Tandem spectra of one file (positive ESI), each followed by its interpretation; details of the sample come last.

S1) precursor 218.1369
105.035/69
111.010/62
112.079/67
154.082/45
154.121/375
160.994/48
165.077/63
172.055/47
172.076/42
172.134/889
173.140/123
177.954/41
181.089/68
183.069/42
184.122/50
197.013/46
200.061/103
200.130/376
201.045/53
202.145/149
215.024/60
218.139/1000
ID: The ion is C10H20NO4+. (p = 0.96). tR 103 s.
Peak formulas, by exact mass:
  218.139 C10H20NO4+ (precursor)
  200.130 C10H18NO3+
  172.134 C9H18NO2+
  154.121 C9H16NO+
  105.035 C7H5O+

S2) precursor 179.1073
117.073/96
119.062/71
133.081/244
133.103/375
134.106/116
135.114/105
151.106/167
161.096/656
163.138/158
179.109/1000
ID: The ion is C11H15O2+. Possibly formed in the source. (p = 0.90). tR 183 s.
Peak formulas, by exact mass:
  161.096 C11H13O+
  133.103 C10H13+

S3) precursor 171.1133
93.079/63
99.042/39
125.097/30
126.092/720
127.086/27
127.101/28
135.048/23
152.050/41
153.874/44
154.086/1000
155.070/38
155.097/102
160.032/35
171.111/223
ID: C8H14N2O2, seen as [M+H]+; assigned to Levetiracetam, CCC(C(N)=O)N1CCCC1=O. (p = 0.91). tR 80 s.
Ranked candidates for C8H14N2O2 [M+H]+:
  Levetiracetam, CCC(C(N)=O)N1CCCC1=O, p=91%
  something else, p=9%
Peak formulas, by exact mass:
  171.111 C8H15N2O2+ (precursor)
  154.086 C8H12NO2+
  126.092 C7H12NO+

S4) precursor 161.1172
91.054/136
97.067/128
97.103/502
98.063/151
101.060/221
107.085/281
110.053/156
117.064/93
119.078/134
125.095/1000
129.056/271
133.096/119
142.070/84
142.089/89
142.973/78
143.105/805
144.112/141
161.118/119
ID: Ion C8H17O3+, likely [M+H]+ of C8H16O3; structure open. (p = 0.94). tR 164 s.
Ranked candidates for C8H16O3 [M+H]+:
  3-Hydroxyoctanoic acid, CCCCCC(O)CC(=O)O, p=39%
  7-Hydroxyoctanoic acid, CC(O)CCCCCC(=O)O, p=17%
  8-Hydroxyoctanoic acid, O=C(O)CCCCCCCO, p=15%
  4-hydroxy-octanoic acid, CCCCC(O)CCC(=O)O, p=4%
  something else, p=25%
Peak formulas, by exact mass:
  161.118 C8H17O3+ (precursor)
  143.105 C8H15O2+
  125.095 C8H13O+
  107.085 C8H11+
  101.060 C5H9O2+
  97.103 C7H13+
  97.067 C6H9O+
  91.054 C7H7+

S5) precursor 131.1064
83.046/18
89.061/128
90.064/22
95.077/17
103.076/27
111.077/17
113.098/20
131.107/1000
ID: Ion C7H15O2+, likely [M+H]+ of C7H14O2; structure open. (p = 0.95). tR 244 s.
Ranked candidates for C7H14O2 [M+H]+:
  Heptanoate, CCCCCCC(=O)O, p=19%
  2-methylhexanoic acid, CCCCC(C)C(=O)O, p=14%
  Methyl hexanoate, CCCCCC(=O)OC, p=10%
  CCCC(C)CC(=O)O, p=9%
  5-methylhexanoic acid, CC(C)CCCC(=O)O, p=4%
  something else, p=44%
Peak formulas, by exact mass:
  131.107 C7H15O2+ (precursor)
  113.098 C7H13O+
  103.076 C5H11O2+

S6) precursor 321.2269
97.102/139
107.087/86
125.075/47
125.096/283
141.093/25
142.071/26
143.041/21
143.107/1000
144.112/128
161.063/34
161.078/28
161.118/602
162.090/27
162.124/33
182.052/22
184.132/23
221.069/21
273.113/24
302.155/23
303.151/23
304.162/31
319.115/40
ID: The ion is C16H33O6+. (p = 0.99). tR 163 s.
Peak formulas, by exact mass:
  161.118 C8H17O3+
  143.107 C8H15O2+
  125.096 C8H13O+
  107.087 C8H11+
  97.102 C7H13+

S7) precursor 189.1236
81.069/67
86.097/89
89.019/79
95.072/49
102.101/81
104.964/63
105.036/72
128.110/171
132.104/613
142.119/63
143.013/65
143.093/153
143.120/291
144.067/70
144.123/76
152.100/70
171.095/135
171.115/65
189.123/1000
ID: Ion C8H17N2O3+, likely [M+H]+ of C8H16N2O3; structure open. (p = 0.91). tR 50 s.
Ranked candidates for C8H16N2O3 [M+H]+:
  Gly-Leu, CC(C)CC(NC(=O)CN)C(=O)O, p=44%
  Gly-Ile, CCC(C)C(NC(=O)CN)C(=O)O, p=12%
  H-Gly-NLE-OH, CCCCC(NC(=O)CN)C(=O)O, p=6%
  something else, p=38%
Peak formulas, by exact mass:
  189.123 C8H17N2O3+ (precursor)
  144.067 C6H10NO3+
  143.120 C7H15N2O+
  132.104 C6H14NO2+
  86.097 C5H12N+
  81.069 C6H9+

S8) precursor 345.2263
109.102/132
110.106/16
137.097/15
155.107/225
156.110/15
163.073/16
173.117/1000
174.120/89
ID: The ion is C18H33O6+. (p = 0.96). tR 198 s.
Peak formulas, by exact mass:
  173.117 C9H17O3+
  155.107 C9H15O2+
  109.102 C8H13+

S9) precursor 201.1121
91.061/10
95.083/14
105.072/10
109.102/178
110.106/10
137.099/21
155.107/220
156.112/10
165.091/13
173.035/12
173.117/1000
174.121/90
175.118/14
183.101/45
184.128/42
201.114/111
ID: The ion is C10H17O4+. (p = 0.99). tR 170 s.
Peak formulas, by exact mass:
  201.114 C10H17O4+ (precursor)
  183.101 C10H15O3+
  173.117 C9H17O3+
  155.107 C9H15O2+
  109.102 C8H13+

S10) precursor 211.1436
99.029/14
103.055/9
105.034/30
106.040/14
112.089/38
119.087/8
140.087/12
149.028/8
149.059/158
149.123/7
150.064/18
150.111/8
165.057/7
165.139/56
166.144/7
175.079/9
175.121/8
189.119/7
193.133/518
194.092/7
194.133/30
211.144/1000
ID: Ion C11H19N2O2+, likely [M+H]+ of C11H18N2O2; structure open. (p = 0.93). tR 129 s.
Ranked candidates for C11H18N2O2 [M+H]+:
  8-(1H-imidazol-5-yl)octanoic acid, O=C(O)CCCCCCCc1cnc[nH]1, p=38%
  something else, p=62%
Peak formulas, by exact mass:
  211.144 C11H19N2O2+ (precursor)
  193.133 C11H17N2O+
  165.139 C10H17N2+
  105.034 C7H5O+

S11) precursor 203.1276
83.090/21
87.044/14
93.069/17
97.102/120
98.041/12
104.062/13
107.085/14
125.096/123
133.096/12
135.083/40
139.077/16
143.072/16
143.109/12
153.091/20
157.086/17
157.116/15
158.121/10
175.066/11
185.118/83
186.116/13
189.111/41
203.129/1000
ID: Ion C10H19O4+, likely [M+H]+ of C10H18O4; structure open. (p = 0.82). tR 232 s.
Ranked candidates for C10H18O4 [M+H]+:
  COC(=O)CCCCCCCC(=O)O, p=13%
  something else, p=87%
Peak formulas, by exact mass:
  203.129 C10H19O4+ (precursor)
  189.111 C9H17O4+
  185.118 C10H17O3+
  157.086 C8H13O3+
  153.091 C9H13O2+
  143.072 C7H11O3+
  125.096 C8H13O+
  107.085 C8H11+
  97.102 C7H13+
  93.069 C7H9+
  87.044 C4H7O2+

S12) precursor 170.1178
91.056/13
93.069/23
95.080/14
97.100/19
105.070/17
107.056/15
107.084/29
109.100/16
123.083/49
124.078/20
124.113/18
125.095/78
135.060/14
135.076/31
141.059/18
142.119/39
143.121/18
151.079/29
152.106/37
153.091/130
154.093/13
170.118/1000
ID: The ion is C9H16NO2+. (p = 0.94). tR 153 s.
Ranked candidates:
  8-amino-7-oxononanoic acid, CC(N)C(=O)CCCCCC(=O)O as [M+H-H2O]+, p=7%
  1-(aminomethyl)-5-methyl-8-oxabicyclo[3.2.1]octan-3-one, CC12CCC(CN)(CC(=O)C1)O2 as [M+H]+, p=4%
  something else, p=89%
Peak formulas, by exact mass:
  170.118 C9H16NO2+ (precursor)
  153.091 C9H13O2+
  152.106 C9H14NO+
  125.095 C8H13O+
  124.113 C8H14N+
  109.100 C8H13+
  105.070 C8H9+
  97.100 C7H13+
  93.069 C7H9+

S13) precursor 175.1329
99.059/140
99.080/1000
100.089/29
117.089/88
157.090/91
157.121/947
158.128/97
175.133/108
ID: Ion C9H19O3+, likely [M+H]+ of C9H18O3; structure open. (p = 0.84). tR 239 s.
Ranked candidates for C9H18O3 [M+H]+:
  2-hydroxypropyl hexanoate, CCCCCC(=O)OCC(C)O, p=10%
  something else, p=90%
Peak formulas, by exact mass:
  175.133 C9H19O3+ (precursor)
  157.121 C9H17O2+
  117.089 C6H13O2+
  99.080 C6H11O+

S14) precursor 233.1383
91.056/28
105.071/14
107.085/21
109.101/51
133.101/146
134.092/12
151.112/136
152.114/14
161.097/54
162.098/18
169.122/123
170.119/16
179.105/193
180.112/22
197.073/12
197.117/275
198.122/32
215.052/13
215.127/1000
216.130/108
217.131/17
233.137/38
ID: Ion C11H21O5+, likely [M+H]+ of C11H20O5; structure open. (p = 0.99). tR 182 s.
Ranked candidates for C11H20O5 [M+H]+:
  3-hydroxyundecanedioic acid, O=C(O)CCCCCCCC(O)CC(=O)O, p=19%
  something else, p=81%
Peak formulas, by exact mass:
  233.137 C11H21O5+ (precursor)
  215.127 C11H19O4+
  197.117 C11H17O3+
  179.105 C11H15O2+
  169.122 C10H17O2+
  161.097 C11H13O+
  151.112 C10H15O+
  133.101 C10H13+
  109.101 C8H13+

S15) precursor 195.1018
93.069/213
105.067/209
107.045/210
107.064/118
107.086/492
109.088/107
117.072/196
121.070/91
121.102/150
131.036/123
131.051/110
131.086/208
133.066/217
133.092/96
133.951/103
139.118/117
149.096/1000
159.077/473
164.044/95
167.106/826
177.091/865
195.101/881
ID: The ion is C11H15O3+. (p = 1.00). tR 168 s.
Peak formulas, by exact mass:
  195.101 C11H15O3+ (precursor)
  177.091 C11H13O2+
  167.106 C10H15O2+
  149.096 C10H13O+
  133.066 C9H9O+
  131.086 C10H11+
  131.051 C9H7O+
  121.102 C9H13+
  107.086 C8H11+
  93.069 C7H9+

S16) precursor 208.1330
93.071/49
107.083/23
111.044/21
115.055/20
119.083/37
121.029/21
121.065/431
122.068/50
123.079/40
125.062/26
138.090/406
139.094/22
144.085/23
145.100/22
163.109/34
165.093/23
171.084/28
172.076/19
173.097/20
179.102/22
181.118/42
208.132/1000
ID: The ion is C12H18NO2+. (p = 1.00). tR 175 s.
Peak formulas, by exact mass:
  208.132 C12H18NO2+ (precursor)
  173.097 C12H13O+
  145.100 C11H13+
  138.090 C8H12NO+
  121.065 C8H9O+
  121.029 C7H5O2+
  115.055 C9H7+
  111.044 C6H7O2+
  93.071 C7H9+

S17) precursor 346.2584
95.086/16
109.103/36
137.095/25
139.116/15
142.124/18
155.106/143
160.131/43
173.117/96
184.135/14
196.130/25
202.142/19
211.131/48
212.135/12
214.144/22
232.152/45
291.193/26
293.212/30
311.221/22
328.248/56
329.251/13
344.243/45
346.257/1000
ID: Best ion formula, uncertain: C18H36NO5+. (p = 0.63). tR 212 s.
Peak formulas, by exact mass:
  346.257 C18H36NO5+ (precursor)
  328.248 C18H34NO4+
  311.221 C18H31O4+
  293.212 C18H29O3+
  232.152 C11H22NO4+
  214.144 C11H20NO3+
  202.142 C10H20NO3+
  184.135 C10H18NO2+
  173.117 C9H17O3+
  155.106 C9H15O2+
  142.124 C8H16NO+
  137.095 C9H13O+
  95.086 C7H11+

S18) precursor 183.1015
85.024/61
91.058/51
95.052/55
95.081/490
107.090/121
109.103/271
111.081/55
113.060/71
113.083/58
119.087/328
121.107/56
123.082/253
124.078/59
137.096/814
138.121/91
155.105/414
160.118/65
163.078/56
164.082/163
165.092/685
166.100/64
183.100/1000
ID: The ion is C10H15O3+. (p = 1.00). tR 203 s.
Peak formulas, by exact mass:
  183.100 C10H15O3+ (precursor)
  165.092 C10H13O2+
  137.096 C9H13O+
  123.082 C8H11O+
  119.087 C9H11+
  113.060 C6H9O2+
  111.081 C7H11O+
  109.103 C8H13+

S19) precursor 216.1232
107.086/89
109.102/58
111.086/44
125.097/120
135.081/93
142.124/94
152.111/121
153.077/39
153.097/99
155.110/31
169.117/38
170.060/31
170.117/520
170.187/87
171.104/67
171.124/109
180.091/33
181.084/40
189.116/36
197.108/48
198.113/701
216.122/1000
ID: Ion C10H18NO4+, likely [M+H]+ of C10H17NO4; structure open. (p = 0.80). tR 185 s.
Peak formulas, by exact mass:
  216.122 C10H18NO4+ (precursor)
  198.113 C10H16NO3+
  181.084 C10H13O3+
  170.117 C9H16NO2+
  142.124 C8H16NO+
  135.081 C9H11O+
  125.097 C8H13O+
  109.102 C8H13+
  107.086 C8H11+

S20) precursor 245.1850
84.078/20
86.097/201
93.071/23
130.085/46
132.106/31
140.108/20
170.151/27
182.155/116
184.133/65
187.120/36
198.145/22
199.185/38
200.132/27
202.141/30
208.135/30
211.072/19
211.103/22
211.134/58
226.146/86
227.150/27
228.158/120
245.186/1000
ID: The ion is C12H25N2O3+. (p = 0.98). tR 134 s.
Peak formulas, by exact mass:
  245.186 C12H25N2O3+ (precursor)
  228.158 C12H22NO3+
  184.133 C10H18NO2+
  182.155 C11H20NO+
  140.108 C8H14NO+
  130.085 C6H12NO2+
  93.071 C7H9+
  86.097 C5H12N+

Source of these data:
Sample origin: Homo sapiens
Acquired on: maXis
Preparation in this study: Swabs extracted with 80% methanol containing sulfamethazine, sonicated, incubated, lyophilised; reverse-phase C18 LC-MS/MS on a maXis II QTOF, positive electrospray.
Run details: extract: 80% methanol; clinical group: deceased; treatment: decomposition of donor body outdoors; method: reverse phase C18, positive ESI, maXis II; material: skin swab
Project: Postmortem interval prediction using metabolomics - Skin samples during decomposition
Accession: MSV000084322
